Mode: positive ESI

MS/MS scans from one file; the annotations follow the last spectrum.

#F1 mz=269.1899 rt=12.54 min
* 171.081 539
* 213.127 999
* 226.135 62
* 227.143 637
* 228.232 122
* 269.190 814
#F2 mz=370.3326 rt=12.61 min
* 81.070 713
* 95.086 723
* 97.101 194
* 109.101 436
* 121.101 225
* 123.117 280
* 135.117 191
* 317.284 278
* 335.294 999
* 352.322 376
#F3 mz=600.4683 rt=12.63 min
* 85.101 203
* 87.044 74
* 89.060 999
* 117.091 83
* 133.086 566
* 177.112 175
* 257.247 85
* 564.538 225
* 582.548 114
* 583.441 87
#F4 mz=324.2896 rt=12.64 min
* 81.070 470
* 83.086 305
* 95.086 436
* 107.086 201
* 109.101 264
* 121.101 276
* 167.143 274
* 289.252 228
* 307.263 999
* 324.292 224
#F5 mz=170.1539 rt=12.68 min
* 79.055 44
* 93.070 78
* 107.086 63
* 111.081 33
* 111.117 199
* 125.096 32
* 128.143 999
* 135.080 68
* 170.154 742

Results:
F1 (269.1899): Composition C19H25O+; not identified further.
Peaks: 269.190 precursor | 227.143 C16H19O+ (loss of C3H6) | 213.127 C15H17O+ (loss of C4H8) | 171.081 C12H11O+ (loss of C7H14)
F2 (370.3326): Composition C22H44NO3+; not identified further.
Peaks: 352.322 C22H42NO2+ (loss of H2O) | 335.294 C22H39O2+ (loss of H2O + NH3) | 317.284 C22H37O+ (loss of 2 H2O + NH3) | 135.117 C10H15+ | 123.117 C9H15+ | 121.101 C9H13+ | 109.101 C8H13+ | 97.101 C7H13+ | 95.086 C7H11+ | 81.070 C6H9+
F3 (600.4683): Likely formula C30H62O10 ([M+NH4]+, ion C30H66NO10+). Class: Organooxygen compounds.
Ranked candidates for C30H62O10 [M+NH4]+: CCCCCCCCCCOCC(C)OCC(C)OCCOCCOCCOCCOCCOCCOCCO, p=0.51 | Polidocanol, CCCCCCCCCCCCOCCOCCOCCOCCOCCOCCOCCOCCOCCO, p=0.03 | something else, p=0.46
Peaks: 583.441 C30H63O10+ (loss of NH3) | 257.247 C16H33O2+ | 177.112 C8H17O4+ | 133.086 C6H13O3+ | 117.091 C6H13O2+ | 89.060 C4H9O2+ | 87.044 C4H7O2+ | 85.101 C6H13+
F4 (324.2896): Composition C20H38NO2+; not identified further.
Peaks: 324.292 precursor | 307.263 C20H35O2+ (loss of NH3) | 289.252 C20H33O+ (loss of H2O + NH3) | 167.143 C11H19O+ (loss of C9H19NO) | 121.101 C9H13+ | 109.101 C8H13+ | 107.086 C8H11+ | 95.086 C7H11+ | 83.086 C6H11+ | 81.070 C6H9+
F5 (170.1539): Composition C10H20NO+; not identified further.
Peaks: 170.154 precursor | 128.143 C8H18N+ (loss of C2H2O) | 111.117 C8H15+ (loss of C2H5NO) | 107.086 C8H11+ (loss of C2H9NO) | 93.070 C7H9+ (loss of C3H11NO) | 79.055 C6H7+ (loss of C4H13NO)
